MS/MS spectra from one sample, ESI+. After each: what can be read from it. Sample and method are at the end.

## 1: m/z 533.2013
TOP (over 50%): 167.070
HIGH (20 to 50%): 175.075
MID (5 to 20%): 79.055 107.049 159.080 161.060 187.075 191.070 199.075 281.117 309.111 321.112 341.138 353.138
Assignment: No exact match. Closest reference: Dehydrodiconiferyl alcohol 4-O-beta-D-glucopyranoside, COc1cc(C2Oc3c(OC)cc(C=CCO)cc3C2CO)ccc1OC1OC(CO)C(O)C(O)C1O ([M+H-H2O]+ 503.1912), shifted by +30.0106 (+CH2O). Ion formula C27H33O11+. The formula is firmer than the structure. CE 27.5.
Assigned peaks: 353.138 C21H21O5+ | 341.138 C20H21O5+ | 321.112 C20H17O4+ | 281.117 C18H17O3+ | 199.075 C13H11O2+ | 191.070 C11H11O3+ | 187.075 C12H11O2+ | 175.075 C11H11O2+ | 167.070 C9H11O3+ | 161.060 C10H9O2+ | 159.080 C11H11O+

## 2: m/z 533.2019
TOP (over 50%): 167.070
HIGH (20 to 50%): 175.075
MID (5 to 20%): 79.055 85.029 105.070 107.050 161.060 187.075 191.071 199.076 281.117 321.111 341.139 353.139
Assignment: Ion formula C27H33O11+; adduct and structure open. Estimated probability 1.00. CE 27.5.
Assigned peaks: 353.139 C21H21O5+ | 341.139 C20H21O5+ | 281.117 C18H17O3+ | 199.076 C13H11O2+ | 191.071 C11H11O3+ | 187.075 C12H11O2+ | 175.075 C11H11O2+ | 167.070 C9H11O3+ | 161.060 C10H9O2+ | 107.050 C7H7O+ | 105.070 C8H9+ | 85.029 C4H5O2+ | 79.055 C6H7+

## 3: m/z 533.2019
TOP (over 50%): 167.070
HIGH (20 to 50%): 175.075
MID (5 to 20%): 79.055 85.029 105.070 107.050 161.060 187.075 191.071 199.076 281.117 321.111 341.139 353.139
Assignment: Ion formula C27H33O11+; adduct and structure open. Estimated probability 1.00. CE 27.5.
Assigned peaks: 353.139 C21H21O5+ | 341.139 C20H21O5+ | 281.117 C18H17O3+ | 199.076 C13H11O2+ | 191.071 C11H11O3+ | 187.075 C12H11O2+ | 175.075 C11H11O2+ | 167.070 C9H11O3+ | 161.060 C10H9O2+ | 107.050 C7H7O+ | 105.070 C8H9+ | 85.029 C4H5O2+ | 79.055 C6H7+

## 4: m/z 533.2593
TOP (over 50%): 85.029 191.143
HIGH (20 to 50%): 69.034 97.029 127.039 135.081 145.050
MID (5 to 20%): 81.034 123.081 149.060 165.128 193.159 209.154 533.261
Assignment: Ion formula C25H41O12+; adduct and structure open. Estimated probability 0.98. CE 27.5.
Assigned peaks: 533.261 precursor | 209.154 C13H21O2+ | 193.159 C13H21O+ | 191.143 C13H19O+ | 165.128 C11H17O+ | 149.060 C9H9O2+ | 145.050 C6H9O4+ | 135.081 C9H11O+ | 127.039 C6H7O3+ | 123.081 C8H11O+ | 97.029 C5H5O2+ | 85.029 C4H5O2+ | 81.034 C5H5O+ | 69.034 C4H5O+

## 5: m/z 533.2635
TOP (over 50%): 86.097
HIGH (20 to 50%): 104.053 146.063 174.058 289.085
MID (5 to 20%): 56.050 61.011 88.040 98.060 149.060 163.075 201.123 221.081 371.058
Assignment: C23H41N4O8S+; most likely C23H40N4O8S as [M+H]+. No structure assigned. Class: Carboxylic acids and derivatives. Estimated probability 0.96. CE 27.5.
Assigned peaks: 289.085 C11H17N2O5S+ | 221.081 C12H13O4+ | 201.123 C9H17N2O3+ | 174.058 C7H12NO2S+ | 163.075 C10H11O2+ | 149.060 C9H9O2+ | 146.063 C6H12NOS+ | 104.053 C4H10NS+ | 98.060 C5H8NO+ | 88.040 C3H6NO2+ | 86.097 C5H12N+ | 61.011 C2H5S+ | 56.050 C3H6N+

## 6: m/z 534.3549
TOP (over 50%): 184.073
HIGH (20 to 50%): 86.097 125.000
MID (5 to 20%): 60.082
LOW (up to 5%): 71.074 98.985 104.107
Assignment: [M+H]+ of LPC 19:2, C27H52NO7P (rule-based lipid annotation). CE 27.5.
Assigned peaks: 184.073 C5H15NO4P+ | 125.000 C2H6O4P+ | 86.097 C5H12N+ | 60.082 C3H10N+

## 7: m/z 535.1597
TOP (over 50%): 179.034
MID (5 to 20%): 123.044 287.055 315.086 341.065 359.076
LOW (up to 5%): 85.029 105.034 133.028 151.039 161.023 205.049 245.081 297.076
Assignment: Precursor ion composition C29H27O10+; no structure assigned. CE 27.5.
Assigned peaks: 359.076 C18H15O8+ | 341.065 C18H13O7+ | 315.086 C17H15O6+ | 287.055 C15H11O6+ | 179.034 C9H7O4+ | 161.023 C9H5O3+ | 151.039 C8H7O3+ | 123.044 C7H7O2+

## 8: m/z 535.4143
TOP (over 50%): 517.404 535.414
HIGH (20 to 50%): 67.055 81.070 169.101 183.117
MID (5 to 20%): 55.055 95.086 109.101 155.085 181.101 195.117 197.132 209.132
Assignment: Ion formula C36H55O3+; adduct and structure open. Estimated probability 0.99. CE 27.5.
Assigned peaks: 535.414 precursor | 517.404 C36H53O2+ loss of H2O | 209.132 C16H17+ | 197.132 C15H17+ | 195.117 C15H15+ | 183.117 C14H15+ | 181.101 C14H13+ | 169.101 C13H13+ | 155.085 C12H11+ | 109.101 C8H13+ | 95.086 C7H11+ | 81.070 C6H9+ | 67.055 C5H7+ | 55.055 C4H7+

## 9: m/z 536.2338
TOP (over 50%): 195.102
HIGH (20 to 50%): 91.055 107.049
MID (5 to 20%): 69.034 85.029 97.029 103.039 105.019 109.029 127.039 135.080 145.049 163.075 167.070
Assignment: Formula C23H34O13 ([M+NH4]+), rings plus double bonds: 7. No structure assigned. CE 27.5.
Assigned peaks: 195.102 C11H15O3+ | 167.070 C9H11O3+ | 163.075 C10H11O2+ | 145.049 C6H9O4+ | 135.080 C9H11O+ | 127.039 C6H7O3+ | 109.029 C6H5O2+ | 107.049 C7H7O+ | 105.019 C3H5O4+ | 103.039 C4H7O3+ | 97.029 C5H5O2+ | 91.055 C7H7+ | 85.029 C4H5O2+ | 69.034 C4H5O+

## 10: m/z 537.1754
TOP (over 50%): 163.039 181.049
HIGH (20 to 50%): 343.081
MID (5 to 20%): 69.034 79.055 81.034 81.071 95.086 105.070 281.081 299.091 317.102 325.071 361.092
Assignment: Tentative composition C29H29O10+. Estimated probability 0.51. CE 27.5.
Assigned peaks: 361.092 C18H17O8+ | 343.081 C18H15O7+ | 325.071 C18H13O6+ | 317.102 C17H17O6+ | 299.091 C17H15O5+ | 281.081 C17H13O4+ | 181.049 C9H9O4+ | 163.039 C9H7O3+ | 105.070 C8H9+ | 95.086 C7H11+ | 81.071 C6H9+ | 81.034 C5H5O+ | 79.055 C6H7+ | 69.034 C4H5O+

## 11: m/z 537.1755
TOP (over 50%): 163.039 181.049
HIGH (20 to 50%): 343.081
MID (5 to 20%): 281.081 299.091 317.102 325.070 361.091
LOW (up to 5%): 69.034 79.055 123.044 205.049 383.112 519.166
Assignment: Tentative composition C29H29O10+. Estimated probability 0.51. CE 27.5.
Assigned peaks: 361.091 C18H17O8+ | 343.081 C18H15O7+ | 325.070 C18H13O6+ | 317.102 C17H17O6+ | 299.091 C17H15O5+ | 281.081 C17H13O4+ | 181.049 C9H9O4+ | 163.039 C9H7O3+

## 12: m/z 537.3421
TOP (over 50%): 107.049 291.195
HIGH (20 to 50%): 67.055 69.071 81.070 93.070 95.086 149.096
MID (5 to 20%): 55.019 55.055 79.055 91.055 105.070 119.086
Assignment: Ion formula C30H49O8+; adduct and structure open. Estimated probability 0.99. CE 27.5.
Assigned peaks: 291.195 C18H27O3+ | 149.096 C10H13O+ | 119.086 C9H11+ | 107.049 C7H7O+ | 105.070 C8H9+ | 95.086 C7H11+ | 93.070 C7H9+ | 91.055 C7H7+ | 81.070 C6H9+ | 79.055 C6H7+ | 69.071 C5H9+ | 67.055 C5H7+ | 55.055 C4H7+ | 55.019 C3H3O+

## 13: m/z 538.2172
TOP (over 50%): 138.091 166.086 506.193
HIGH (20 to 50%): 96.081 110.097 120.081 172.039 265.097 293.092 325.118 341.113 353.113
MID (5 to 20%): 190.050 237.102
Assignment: C28H32N3O8+; most likely C28H31N3O8 as [M+H]+. No structure assigned. Estimated probability 0.94. CE 27.5.
Assigned peaks: 506.193 C27H28N3O7+ loss of CH4O | 353.113 C19H17N2O5+ | 341.113 C18H17N2O5+ | 325.118 C18H17N2O4+ | 293.092 C17H13N2O3+ | 265.097 C16H13N2O2+ | 237.102 C15H13N2O+ | 190.050 C10H8NO3+ | 172.039 C10H6NO2+ | 166.086 C9H12NO2+ | 138.091 C8H12NO+ | 120.081 C8H10N+ | 110.097 C7H12N+ | 96.081 C6H10N+

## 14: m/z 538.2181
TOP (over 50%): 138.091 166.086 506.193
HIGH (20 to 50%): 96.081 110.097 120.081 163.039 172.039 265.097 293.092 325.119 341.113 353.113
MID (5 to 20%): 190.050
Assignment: C28H32N3O8+; most likely C28H31N3O8 as [M+H]+. No structure assigned. Estimated probability 0.93. CE 27.5.
Assigned peaks: 506.193 C27H28N3O7+ loss of CH4O | 353.113 C19H17N2O5+ | 341.113 C18H17N2O5+ | 325.119 C18H17N2O4+ | 293.092 C17H13N2O3+ | 265.097 C16H13N2O2+ | 190.050 C10H8NO3+ | 172.039 C10H6NO2+ | 166.086 C9H12NO2+ | 163.039 C9H7O3+ | 138.091 C8H12NO+ | 120.081 C8H10N+ | 110.097 C7H12N+ | 96.081 C6H10N+

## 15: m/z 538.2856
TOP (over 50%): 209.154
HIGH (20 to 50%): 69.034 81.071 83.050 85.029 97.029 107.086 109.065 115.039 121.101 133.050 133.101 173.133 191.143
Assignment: C24H44NO12+; most likely C24H40O12 as [M+NH4]+. No structure assigned. Estimated probability 0.96. CE 27.5.
Assigned peaks: 209.154 C13H21O2+ | 191.143 C13H19O+ | 173.133 C13H17+ | 133.101 C10H13+ | 133.050 C5H9O4+ | 121.101 C9H13+ | 115.039 C5H7O3+ | 109.065 C7H9O+ | 107.086 C8H11+ | 97.029 C5H5O2+ | 85.029 C4H5O2+ | 83.050 C5H7O+ | 81.071 C6H9+ | 69.034 C4H5O+

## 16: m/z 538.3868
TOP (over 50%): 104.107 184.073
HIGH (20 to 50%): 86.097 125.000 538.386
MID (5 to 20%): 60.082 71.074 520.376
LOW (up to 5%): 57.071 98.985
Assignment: Level 3: LPC 19:0 | C27H56NO7P | [M+H]+. CE 27.5.
Assigned peaks: 538.386 precursor | 520.376 C27H55NO6P+ loss of H2O | 184.073 C5H15NO4P+ | 125.000 C2H6O4P+ | 104.107 C5H14NO+ | 98.985 H4O4P+ | 86.097 C5H12N+ | 60.082 C3H10N+

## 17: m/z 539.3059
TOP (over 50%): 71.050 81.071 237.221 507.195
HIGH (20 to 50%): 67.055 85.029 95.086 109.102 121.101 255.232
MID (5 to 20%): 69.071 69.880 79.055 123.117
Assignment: C25H47O12+; most likely C25H46O12 as [M+H]+. No structure assigned. Estimated probability 0.92. CE 27.5.
Assigned peaks: 255.232 C16H31O2+ | 237.221 C16H29O+ | 123.117 C9H15+ | 121.101 C9H13+ | 109.102 C8H13+ | 95.086 C7H11+ | 85.029 C4H5O2+ | 81.071 C6H9+ | 79.055 C6H7+ | 71.050 C4H7O+ | 69.071 C5H9+ | 67.055 C5H7+

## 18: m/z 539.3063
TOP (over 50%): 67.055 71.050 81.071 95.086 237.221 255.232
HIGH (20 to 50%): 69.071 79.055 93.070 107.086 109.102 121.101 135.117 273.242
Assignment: C25H47O12+; most likely C25H46O12 as [M+H]+. No structure assigned. Estimated probability 0.93. CE 27.5.
Assigned peaks: 273.242 C16H33O3+ | 255.232 C16H31O2+ | 237.221 C16H29O+ | 135.117 C10H15+ | 121.101 C9H13+ | 109.102 C8H13+ | 107.086 C8H11+ | 95.086 C7H11+ | 93.070 C7H9+ | 81.071 C6H9+ | 79.055 C6H7+ | 71.050 C4H7O+ | 69.071 C5H9+ | 67.055 C5H7+

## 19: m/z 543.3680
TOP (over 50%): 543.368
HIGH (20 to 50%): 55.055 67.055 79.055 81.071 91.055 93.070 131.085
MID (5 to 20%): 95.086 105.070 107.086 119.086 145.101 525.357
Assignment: Ion formula C33H51O6+; adduct and structure open. Estimated probability 0.98. CE 27.5.
Assigned peaks: 543.368 precursor | 525.357 C33H49O5+ loss of H2O | 145.101 C11H13+ | 131.085 C10H11+ | 119.086 C9H11+ | 107.086 C8H11+ | 105.070 C8H9+ | 95.086 C7H11+ | 93.070 C7H9+ | 91.055 C7H7+ | 81.071 C6H9+ | 79.055 C6H7+ | 67.055 C5H7+ | 55.055 C4H7+

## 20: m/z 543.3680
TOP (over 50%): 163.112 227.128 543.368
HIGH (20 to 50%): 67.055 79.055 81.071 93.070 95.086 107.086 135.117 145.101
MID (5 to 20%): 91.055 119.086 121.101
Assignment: Ion formula C33H51O6+; adduct and structure open. Estimated probability 0.94. CE 27.5.
Assigned peaks: 543.368 precursor | 227.128 C12H19O4+ | 163.112 C11H15O+ | 145.101 C11H13+ | 135.117 C10H15+ | 121.101 C9H13+ | 119.086 C9H11+ | 107.086 C8H11+ | 95.086 C7H11+ | 93.070 C7H9+ | 91.055 C7H7+ | 81.071 C6H9+ | 79.055 C6H7+ | 67.055 C5H7+

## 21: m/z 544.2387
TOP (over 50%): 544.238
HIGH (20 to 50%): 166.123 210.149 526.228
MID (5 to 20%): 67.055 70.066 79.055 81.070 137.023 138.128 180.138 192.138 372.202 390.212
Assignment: Tentative composition C25H38NO12+. Estimated probability 0.89. CE 27.5.
Assigned peaks: 544.238 precursor | 526.228 C25H36NO11+ loss of H2O | 390.212 C18H32NO8+ | 372.202 C18H30NO7+ | 210.149 C12H20NO2+ | 192.138 C12H18NO+ | 180.138 C11H18NO+ | 166.123 C10H16NO+ | 138.128 C9H16N+ | 137.023 C7H5O3+ | 81.070 C6H9+ | 79.055 C6H7+ | 70.066 C4H8N+ | 67.055 C5H7+

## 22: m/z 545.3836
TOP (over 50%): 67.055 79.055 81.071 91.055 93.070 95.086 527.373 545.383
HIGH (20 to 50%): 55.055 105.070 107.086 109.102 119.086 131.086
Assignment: Ion formula C33H53O6+; adduct and structure open. Estimated probability 0.94. CE 27.5.
Assigned peaks: 545.383 precursor | 527.373 C33H51O5+ loss of H2O | 131.086 C10H11+ | 119.086 C9H11+ | 109.102 C8H13+ | 107.086 C8H11+ | 105.070 C8H9+ | 95.086 C7H11+ | 93.070 C7H9+ | 91.055 C7H7+ | 81.071 C6H9+ | 79.055 C6H7+ | 67.055 C5H7+ | 55.055 C4H7+

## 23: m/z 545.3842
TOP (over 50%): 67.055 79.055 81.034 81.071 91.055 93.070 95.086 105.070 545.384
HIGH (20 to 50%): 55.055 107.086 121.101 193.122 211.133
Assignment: Ion formula C33H53O6+; adduct and structure open. Estimated probability 0.94. CE 27.5.
Assigned peaks: 545.384 precursor | 211.133 C12H19O3+ | 193.122 C12H17O2+ | 121.101 C9H13+ | 107.086 C8H11+ | 105.070 C8H9+ | 95.086 C7H11+ | 93.070 C7H9+ | 91.055 C7H7+ | 81.071 C6H9+ | 81.034 C5H5O+ | 79.055 C6H7+ | 67.055 C5H7+ | 55.055 C4H7+

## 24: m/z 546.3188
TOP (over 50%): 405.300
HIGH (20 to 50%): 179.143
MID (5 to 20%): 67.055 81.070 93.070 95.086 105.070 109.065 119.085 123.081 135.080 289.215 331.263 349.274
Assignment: Ion formula C27H49NO8P+; adduct and structure open. Class: Glycerophospholipids. Estimated probability 0.96. CE 27.5.
Assigned peaks: 405.300 C25H41O4+ | 349.274 C22H37O3+ | 331.263 C22H35O2+ | 179.143 C12H19O+ | 135.080 C9H11O+ | 123.081 C8H11O+ | 119.085 C9H11+ | 109.065 C7H9O+ | 105.070 C8H9+ | 95.086 C7H11+ | 93.070 C7H9+ | 81.070 C6H9+ | 67.055 C5H7+

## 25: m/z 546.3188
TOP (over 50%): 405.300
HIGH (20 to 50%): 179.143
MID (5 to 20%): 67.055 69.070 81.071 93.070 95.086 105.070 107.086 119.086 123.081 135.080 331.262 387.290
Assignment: Ion formula C27H49NO8P+; adduct and structure open. Class: Glycerophospholipids. Estimated probability 0.96. CE 27.5.
Assigned peaks: 405.300 C25H41O4+ | 387.290 C25H39O3+ | 179.143 C12H19O+ | 135.080 C9H11O+ | 123.081 C8H11O+ | 119.086 C9H11+ | 107.086 C8H11+ | 105.070 C8H9+ | 95.086 C7H11+ | 93.070 C7H9+ | 81.071 C6H9+ | 69.070 C5H9+ | 67.055 C5H7+

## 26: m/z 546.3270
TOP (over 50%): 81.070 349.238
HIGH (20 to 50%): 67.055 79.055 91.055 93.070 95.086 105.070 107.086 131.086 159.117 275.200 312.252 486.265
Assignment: C27H48NO10+; most likely C27H44O10 as [M+NH4]+. No structure assigned. Class: Fatty Acyls. Estimated probability 0.97. CE 27.5.
Assigned peaks: 349.238 C21H33O4+ | 275.200 C18H27O2+ | 159.117 C12H15+ | 131.086 C10H11+ | 107.086 C8H11+ | 105.070 C8H9+ | 95.086 C7H11+ | 93.070 C7H9+ | 91.055 C7H7+ | 81.070 C6H9+ | 79.055 C6H7+ | 67.055 C5H7+

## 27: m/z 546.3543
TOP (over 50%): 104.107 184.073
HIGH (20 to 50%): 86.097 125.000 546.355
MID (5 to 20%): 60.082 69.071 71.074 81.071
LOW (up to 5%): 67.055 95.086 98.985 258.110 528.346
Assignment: Level 3: LPC 20:3 | C28H52NO7P | [M+H]+. The chain is known only by its carbons and double bonds. CE 27.5.
Assigned peaks: 546.355 precursor | 528.346 C28H51NO6P+ loss of H2O | 184.073 C5H15NO4P+ | 125.000 C2H6O4P+ | 104.107 C5H14NO+ | 86.097 C5H12N+ | 81.071 C6H9+ | 69.071 C5H9+ | 60.082 C3H10N+

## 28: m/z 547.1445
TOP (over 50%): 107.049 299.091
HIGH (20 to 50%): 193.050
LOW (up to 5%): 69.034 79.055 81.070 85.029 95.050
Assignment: C26H27O13+; most likely C26H26O13 as [M+H]+. No structure assigned. Estimated probability 0.98. CE 27.5.
Assigned peaks: 299.091 C17H15O5+ | 193.050 C10H9O4+ | 107.049 C7H7O+

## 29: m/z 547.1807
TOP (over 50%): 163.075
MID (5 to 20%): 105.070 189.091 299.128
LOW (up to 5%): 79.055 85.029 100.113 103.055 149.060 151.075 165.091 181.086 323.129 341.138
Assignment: Ion formula C27H31O12+; adduct and structure open. Estimated probability 0.94. CE 27.5.
Assigned peaks: 341.138 C20H21O5+ | 299.128 C18H19O4+ | 189.091 C12H13O2+ | 163.075 C10H11O2+ | 105.070 C8H9+ | 103.055 C8H7+

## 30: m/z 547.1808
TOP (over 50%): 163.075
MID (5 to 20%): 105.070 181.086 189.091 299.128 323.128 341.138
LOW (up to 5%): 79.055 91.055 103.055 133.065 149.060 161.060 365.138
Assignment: Ion formula C27H31O12+; adduct and structure open. Estimated probability 0.94. CE 27.5.
Assigned peaks: 341.138 C20H21O5+ | 323.128 C20H19O4+ | 299.128 C18H19O4+ | 189.091 C12H13O2+ | 181.086 C10H13O3+ | 163.075 C10H11O2+ | 149.060 C9H9O2+ | 105.070 C8H9+

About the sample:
Species named by the depositors: Morus alba
Mass spectrometer: Q Exactive
Data set: Reference metabolome of Morus alba, several tissues, redundant spectra removed
